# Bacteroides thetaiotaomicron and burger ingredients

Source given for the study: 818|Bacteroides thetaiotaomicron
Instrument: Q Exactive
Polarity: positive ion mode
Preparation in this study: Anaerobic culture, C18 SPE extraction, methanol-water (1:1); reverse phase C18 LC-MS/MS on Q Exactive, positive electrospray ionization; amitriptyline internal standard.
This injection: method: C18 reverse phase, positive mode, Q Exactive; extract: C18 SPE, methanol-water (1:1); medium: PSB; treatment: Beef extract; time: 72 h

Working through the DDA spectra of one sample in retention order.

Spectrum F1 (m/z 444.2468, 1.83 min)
{"mz_array": [70.0655,72.0811,86.0602,86.0966,129.1023,130.0498,143.0819,147.0765,157.0974,171.0766,173.1289,185.1287,213.1239,227.1031,244.1295,270.1459,341.2211,345.1767,444.2459], "intensity_array": [54,16,19,13,10,11,5,37,5,21,15,5,4,8,100,6,3,7,4], "ann": ["C4H8N+","C4H10N+","C4H8NO+","C5H12N+","C6H13N2O+","C5H8NO3+","C6H11N2O2+","C5H11N2O3+","C7H13N2O2+","C7H11N2O3+","C8H17N2O2+","C9H17N2O2+","","C10H15N2O4+","C10H18N3O4+","C12H20N3O4+","","C14H25N4O6+","C19H34N5O7+ precursor"]}
Annotation: Ion C19H34N5O7+, likely [M+H]+ of C19H33N5O7; structure open. Confidence 0.96.

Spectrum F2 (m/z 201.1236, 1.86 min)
{"mz_array": [60.0449,70.0291,86.0966,87.0555,90.9478,99.0555,114.0914,118.9427,126.0912,128.1071,130.0653,136.9533,138.0913,141.1024,153.1024,155.1181,156.1022,173.1287,177.9560,183.1131,201.1236], "intensity_array": [45,4,100,19,11,3,11,8,5,24,8,4,4,6,30,11,11,63,11,20,63], "ann": ["C2H6NO+","C3H4NO+","C5H12N+","C3H7N2O+","","","C6H12NO+","","C7H12NO+","C7H14NO+","C9H8N+","","C8H12NO+","C7H13N2O+","C8H13N2O+","C8H15N2O+","C8H14NO2+","C8H17N2O2+","","C9H15N2O2+","C9H17N2O3+ precursor"]}
Annotation: Composition C9H17N2O3+; not identified further. Likely class: Carboxylic acids and derivatives. Confidence 1.00.

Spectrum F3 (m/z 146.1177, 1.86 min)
{"mz_array": [55.0548,60.0813,83.0858,87.0442,100.1122,146.1177], "intensity_array": [3,24,3,42,100,60], "ann": ["","C3H10N+","","C4H7O2+","C6H14N+","C7H16NO2+ precursor"]}
Annotation: Composition C7H16NO2+; not identified further. Likely class: Carboxylic acids and derivatives. Confidence 1.00.

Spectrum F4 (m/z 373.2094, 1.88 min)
{"mz_array": [68.0502,70.0656,72.0814,84.0449,84.0811,86.0603,86.0966,110.0719,116.0710,127.0872,129.0666,129.1024,132.0658,132.1024,143.0817,143.1185,155.0817,157.0973,171.0770,171.1141,185.0917,189.1238,203.1030,242.1514,260.1270,302.1712,373.2109], "intensity_array": [5,43,11,3,15,46,100,4,3,6,4,30,68,3,8,5,4,18,16,5,14,8,6,3,3,25,10], "ann": ["C4H6N+","C4H8N+","C4H10N+","","C5H10N+","C4H8NO+","C5H12N+","C5H8N3+","","C6H11N2O+","","C6H13N2O+","C5H10NO3+","","C6H11N2O2+","C7H15N2O+","","C7H13N2O2+","C7H11N2O3+","","C8H13N2O3+","C8H17N2O3+","C8H15N2O4+","","","C13H24N3O5+","C16H29N4O6+ precursor"]}
Annotation: Ion C16H29N4O6+, likely [M+H]+ of C16H28N4O6; structure open. Confidence 0.93.
Candidates for C16H28N4O6 [M+H]+, with the chance of each: CC(C)CC(NC(=O)CNC(=O)C(C)N)C(=O)N1CC(O)CC1C(=O)O (in silico) 0.18; none of these 0.82

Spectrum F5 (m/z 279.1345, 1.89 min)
{"mz_array": [70.0655,114.0551,116.0707,119.0493,136.0759,147.0440,279.1341], "intensity_array": [20,3,100,6,92,3,14], "ann": ["C4H8N+ pyrrolinium (proline/pyrrolidine immonium)","C5H8NO2+","C5H10NO2+","C8H7O+","C8H10NO+ tyrosine immonium","C9H7O2+","C14H19N2O4+ precursor"]}
Annotation: [M+H]+, C14H18N2O4, NC(Cc1ccc(O)cc1)C(=O)N1CCCC1C(=O)O, tyrosyl-proline [level 2]. Compound class: Carboxylic acids and derivatives.

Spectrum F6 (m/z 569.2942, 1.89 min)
{"mz_array": [70.0656,86.0602,86.0967,98.0971,127.0867,132.0657,143.0816,155.0816,171.0766,183.1499,222.1613,245.1137,250.1574,302.1365,401.4328,528.2008], "intensity_array": [59,48,24,4,90,51,58,55,41,11,6,100,5,14,4,4], "ann": ["C4H8N+","C4H8NO+","C5H12N+","C6H12N+","C6H11N2O+","C5H10NO3+","C6H11N2O2+","C7H11N2O2+","C7H11N2O3+","C10H19N2O+","","C10H17N2O5+","","","",""]}
Annotation: Ion C25H41N6O9+, likely [M+H]+ of C25H40N6O9; structure open. Likely class: Polypeptides. Confidence 0.99.

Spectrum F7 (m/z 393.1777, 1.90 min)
{"mz_array": [70.0655,86.0603,120.0810,177.1024,189.0872,309.1808], "intensity_array": [3,38,16,11,100,5], "ann": ["","C4H8NO+","C8H10N+","C10H13N2O+","C7H13N2O4+","C16H25N2O4+"]}
Annotation: Ion C18H25N4O6+, likely [M+H]+ of C18H24N4O6; structure open. Likely class: Carboxylic acids and derivatives. Confidence 0.99.
Candidates for C18H24N4O6 [M+H]+, with the chance of each: NC(Cc1ccccc1)C(=O)NCC(=O)N1CC(O)CC1C(=O)NCC(=O)O (in silico) 0.19; NCC(=O)NC(Cc1ccccc1)C(=O)N1CC(O)CC1C(=O)NCC(=O)O (in silico) 0.03; none of these 0.78

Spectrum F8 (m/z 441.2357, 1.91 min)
{"mz_array": [58.0657,70.0656,72.0812,84.0810,86.0965,102.0916,116.0709,123.1167,127.0872,132.0855,143.1186,169.1340,183.1497,197.1287,198.7681,199.1879,209.0918,223.0264,227.1032,230.1141,326.1719], "intensity_array": [4,100,9,5,5,53,30,7,4,4,6,63,7,21,4,4,5,5,46,9,13], "ann": ["C3H8N+","C4H8N+","C4H10N+","C5H10N+","C5H12N+","C5H12NO+","C5H10NO2+","C9H15+","","","C7H15N2O+","C9H17N2O+","C10H19N2O+","C10H17N2O2+","","","C10H13N2O3+","","C10H15N2O4+","C9H16N3O4+","C15H24N3O5+"]}
Annotation: Ion C20H33N4O7+, likely [M+H]+ of C20H32N4O7; structure open. Likely class: Polypeptides. Confidence 0.95.
Candidates for C20H32N4O7 [M+H]+, with the chance of each: CC(C)C(NC(=O)C1CCCN1)C(=O)NC(CCC(=O)O)C(=O)N1CCCC1C(=O)O (in silico) 0.22; none of these 0.78

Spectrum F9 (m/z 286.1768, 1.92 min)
{"mz_array": [70.0655,72.0811,86.0967,116.0708,127.0867,155.0817,187.1080,229.1552,286.1766], "intensity_array": [95,3,12,5,100,42,7,12,9], "ann": ["C4H8N+","C4H10N+","C5H12N+","C5H10NO2+","C6H11N2O+","C7H11N2O2+","","C11H21N2O3+","C13H24N3O4+ precursor"]}
Annotation: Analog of diprotin A (CCC(C)C(N)C(=O)N1CCCC1C(=O)NC(C(=O)O)C(C)CC); mass difference -56.0626, -C4H8. Formula C13H23N3O4, [M+H]+. The formula is firmer than the structure.

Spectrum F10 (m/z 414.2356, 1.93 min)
{"mz_array": [70.0655,86.0966,130.0501,143.1181,147.0766,227.1031,244.1296], "intensity_array": [44,7,11,11,36,8,100], "ann": ["C4H8N+","C5H12N+","C5H8NO3+","C7H15N2O+","C5H11N2O3+","C10H15N2O4+","C10H18N3O4+"]}
Annotation: Ion C18H32N5O6+, likely [M+H]+ of C18H31N5O6; structure open. Likely class: Polypeptides. Confidence 1.00.
Candidates for C18H31N5O6 [M+H]+, with the chance of each: CC(C)CC(NC(=O)CN)C(=O)N1CCCC1C(=O)NC(CCC(N)=O)C(=O)O (in silico) 0.06; CCC(C)C(NC(=O)CN)C(=O)N1CCCC1C(=O)NC(CCC(N)=O)C(=O)O (in silico) 0.05; none of these 0.89

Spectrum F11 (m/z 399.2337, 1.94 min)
{"mz_array": [60.0562,70.0656,71.0860,72.0813,84.0814,86.0601,86.0968,112.0871,115.0871,116.0707,127.0868,129.0551,129.1612,132.0655,155.0813,158.0926,175.1194,197.1284,229.1188,286.1408,399.2348], "intensity_array": [3,100,4,6,4,5,18,9,4,20,14,5,4,15,14,17,18,12,53,7,33], "ann": ["","C4H8N+","C5H11+","C4H10N+","C5H10N+","C4H8NO+","C5H12N+","C5H10N3+","","C5H10NO2+","C6H11N2O+","C6H9O3+","","C5H10NO3+","C7H11N2O2+","C6H12N3O2+","C6H15N4O2+","C10H17N2O2+","C10H17N2O4+","C12H20N3O5+","C17H31N6O5+ precursor"]}
Annotation: Ion C17H31N6O5+, likely [M+H]+ of C17H30N6O5; structure open. Confidence 0.76.
Candidates for C17H30N6O5 [M+H]+, with the chance of each: CC(C)CC(NC(=O)C1CCC(=O)N1)C(=O)NC(CCCN=C(N)N)C(=O)O 0.12; Pyroglutamylisoleucylarginine, CCC(C)C(NC(=O)C1CCC(=O)N1)C(=O)NC(CCCN=C(N)N)C(=O)O 0.06; none of these 0.82

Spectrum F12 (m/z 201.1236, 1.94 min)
{"mz_array": [60.0449,86.0966,87.0555,90.9479,114.0915,118.9429,126.0916,128.1071,130.0656,136.9532,138.0913,141.1021,153.1024,155.1181,156.1022,159.9701,173.1287,177.9560,183.1131,201.1235], "intensity_array": [43,100,21,13,10,10,5,22,3,6,4,7,31,10,12,3,69,13,20,60], "ann": ["C2H6NO+","C5H12N+","C3H7N2O+","","C6H12NO+","","C7H12NO+","C7H14NO+","","","","C7H13N2O+","C8H13N2O+","C8H15N2O+","C8H14NO2+","","C8H17N2O2+","","C9H15N2O2+","C9H17N2O3+ precursor"]}
Annotation: Ion C9H17N2O3+, likely [M+H]+ of C9H16N2O3; structure open. Likely class: Carboxylic acids and derivatives. Confidence 0.88.
Candidates, with the chance of each: CC(C)CC1N=C(O)C(CO)N=C1O as [M+H]+ 0.30; Cyclo-(Ile-Ser), CCC(C)C1NC(=O)C(CO)NC1=O as [M+H]+ 0.14; Serylleucine, CC(C)CC(NC(=O)C(N)CO)C(=O)O as [M+H-H2O]+ 0.05; none of these 0.51

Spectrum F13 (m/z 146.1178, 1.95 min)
{"mz_array": [60.0813,83.0857,87.0442,100.1121,146.1177], "intensity_array": [41,3,70,71,100], "ann": ["C3H10N+","","C4H7O2+","C6H14N+","C7H16NO2+ precursor"]}
Annotation: Composition C7H16NO2+; not identified further. Confidence 1.00.

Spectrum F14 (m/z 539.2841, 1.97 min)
{"mz_array": [70.0656,86.0603,127.0868,143.0819,155.0817,171.0770,215.1393,229.1187,250.1183,325.1512], "intensity_array": [92,9,100,3,30,4,18,5,4,3], "ann": ["C4H8N+","C4H8NO+","C6H11N2O+","","C7H11N2O2+","","C10H19N2O3+","C10H17N2O4+","C12H16N3O3+",""]}
Annotation: Ion C24H39N6O8+, likely [M+H]+ of C24H38N6O8; structure open. Likely class: Polypeptides. Confidence 0.99.
Candidates for C24H38N6O8 [M+H]+, with the chance of each: CC(C)C(NC(=O)C1CCCN1C(=O)CNC(=O)C1CC(O)CN1C(=O)C1CCCN1C(=O)CN)C(=O)O (in silico) 0.15; none of these 0.85

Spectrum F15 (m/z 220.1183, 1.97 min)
{"mz_array": [69.0703,70.0292,72.0447,85.0651,86.0967,90.0551,98.0239,103.0755,116.0344,124.0759,142.0864,166.0866,174.1129,184.0971,202.1076,220.1173], "intensity_array": [4,3,11,8,3,100,7,6,15,14,5,4,3,25,36,33], "ann": ["C5H9+","C3H4NO+","C3H6NO+","C5H9O+","C5H12N+","C3H8NO2+","C4H4NO2+","C5H11O2+","C4H6NO3+","C7H10NO+","C7H12NO2+","C9H12NO2+","C8H16NO3+","C9H14NO3+","C9H16NO4+","C9H18NO5+ precursor"]}
Annotation: [M+H]+ of pantothenic acid (C9H17NO5); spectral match. CC(C)(CO)C(O)C(=O)NCCC(=O)O. Belongs to Organooxygen compounds.

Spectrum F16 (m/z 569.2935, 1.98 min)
{"mz_array": [67.9713,70.0655,86.0602,86.0966,127.0867,132.0656,143.0818,155.0817,171.0768,183.1497,186.9060,245.1136,250.1560,302.1356,369.6560,559.2327], "intensity_array": [3,67,46,24,81,44,58,51,30,10,4,100,8,13,5,4], "ann": ["","C4H8N+","C4H8NO+","C5H12N+","C6H11N2O+","C5H10NO3+","C6H11N2O2+","C7H11N2O2+","C7H11N2O3+","C10H19N2O+","","C10H17N2O5+","C13H20N3O2+","C12H20N3O6+","",""]}
Annotation: Ion C25H41N6O9+, likely [M+H]+ of C25H40N6O9; structure open. Likely class: Polypeptides. Confidence 0.99.

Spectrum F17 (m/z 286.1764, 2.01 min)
{"mz_array": [70.0655,72.0811,86.0966,116.0707,127.0867,143.1184,155.0816,173.0922,183.1496,229.1548,286.1765], "intensity_array": [87,5,12,9,100,5,42,3,4,12,9], "ann": ["C4H8N+","C4H10N+","C5H12N+","C5H10NO2+","C6H11N2O+","","C7H11N2O2+","C7H13N2O3+","C10H19N2O+","C11H21N2O3+","C13H24N3O4+ precursor"]}
Annotation: Level 3: related to the [M+H]+ ion of diprotin A, CCC(C)C(N)C(=O)N1CCCC1C(=O)NC(C(=O)O)C(C)CC, with -C4H8 (-56.0626 Da). So [M+H]+ of C13H23N3O4. The link is tentative.

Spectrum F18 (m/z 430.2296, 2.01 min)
{"mz_array": [68.0498,70.0655,71.0688,75.0559,84.0810,86.0602,86.0968,86.1012,101.0712,112.0916,127.0867,129.1022,143.0817,143.1178,147.0758,171.0768,222.2543,260.1243,302.1719,359.3012,409.7858], "intensity_array": [7,21,4,3,4,100,17,3,3,3,5,3,24,18,3,44,4,99,30,4,3], "ann": ["C4H6N+","C4H8N+","","","C5H10N+","C4H8NO+","C5H12N+","","","","C6H11N2O+","","C6H11N2O2+","C7H15N2O+","","C7H11N2O3+","","C10H18N3O5+","C13H24N3O5+","",""]}
Annotation: Ion C18H32N5O7+, likely [M+H]+ of C18H31N5O7; structure open. Likely class: Carboxylic acids and derivatives. Confidence 0.99.
Candidates for C18H31N5O7 [M+H]+, with the chance of each: CC(C)CC(NC(=O)CN)C(=O)N1CC(O)CC1C(=O)NCC(=O)NC(C)C(=O)O (in silico) 0.08; CCC(C)C(NC(=O)CN)C(=O)N1CC(O)CC1C(=O)NCC(=O)NC(C)C(=O)O (in silico) 0.03; none of these 0.89

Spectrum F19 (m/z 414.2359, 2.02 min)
{"mz_array": [70.0655,72.0810,86.0965,130.0502,143.1181,147.0766,183.1492,227.1031,244.1295], "intensity_array": [58,5,9,11,14,35,5,7,100], "ann": ["C4H8N+","C4H10N+","C5H12N+","C5H8NO3+","C7H15N2O+","C5H11N2O3+","C10H19N2O+","C10H15N2O4+","C10H18N3O4+"]}
Annotation: Ion C18H32N5O6+, likely [M+H]+ of C18H31N5O6; structure open. Likely class: Polypeptides. Confidence 1.00.
Candidates for C18H31N5O6 [M+H]+, with the chance of each: CC(C)CC(NC(=O)CN)C(=O)N1CCCC1C(=O)NC(CCC(N)=O)C(=O)O (in silico) 0.06; CCC(C)C(NC(=O)CN)C(=O)N1CCCC1C(=O)NC(CCC(N)=O)C(=O)O (in silico) 0.05; none of these 0.89

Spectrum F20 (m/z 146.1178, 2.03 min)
{"mz_array": [60.0813,87.0442,100.1122,146.1177], "intensity_array": [39,72,9,100], "ann": ["C3H10N+","C4H7O2+","C6H14N+","C7H16NO2+ precursor"]}
Annotation: Composition C7H16NO2+; not identified further. Confidence 1.00.

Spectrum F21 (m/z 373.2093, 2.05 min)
{"mz_array": [68.0499,70.0655,84.0811,86.0602,86.0967,114.0550,129.1024,132.0656,132.1017,143.0819,143.1181,157.0975,171.0767,185.0920,189.0876,189.1240,242.1133,302.1714,373.2089], "intensity_array": [5,11,5,100,19,4,15,4,6,19,16,44,29,34,4,11,4,63,25], "ann": ["C4H6N+","C4H8N+","C5H10N+","C4H8NO+","C5H12N+","C5H8NO2+","C6H13N2O+","","C6H14NO2+","C6H11N2O2+","C7H15N2O+","C7H13N2O2+","C7H11N2O3+","C8H13N2O3+","","C8H17N2O3+","C10H16N3O4+","C13H24N3O5+","C16H29N4O6+ precursor"]}
Annotation: Ion C16H29N4O6+, likely [M+H]+ of C16H28N4O6; structure open. Likely class: Carboxylic acids and derivatives. Confidence 0.99.
Candidates for C16H28N4O6 [M+H]+, with the chance of each: CC(C)CC(NC(=O)CNC(=O)C1CC(O)CN1C(=O)C(C)N)C(=O)O (in silico) 0.09; CCC(C)C(NC(=O)CNC(=O)C1CC(O)CN1C(=O)C(C)N)C(=O)O (in silico) 0.03; none of these 0.88

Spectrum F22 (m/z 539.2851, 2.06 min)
{"mz_array": [70.0655,75.9113,86.0602,126.1532,127.0867,155.0818,215.1403,229.1194,450.0493,500.9380], "intensity_array": [92,3,8,4,100,27,18,5,4,4], "ann": ["C4H8N+","","C4H8NO+","","C6H11N2O+","C7H11N2O2+","C10H19N2O3+","","",""]}
Annotation: Ion C24H39N6O8+, likely [M+H]+ of C24H38N6O8; structure open. Likely class: Polypeptides. Confidence 0.97.
Candidates for C24H38N6O8 [M+H]+, with the chance of each: CC(C)C(NC(=O)C1CCCN1C(=O)CNC(=O)C1CC(O)CN1C(=O)C1CCCN1C(=O)CN)C(=O)O (in silico) 0.15; none of these 0.85
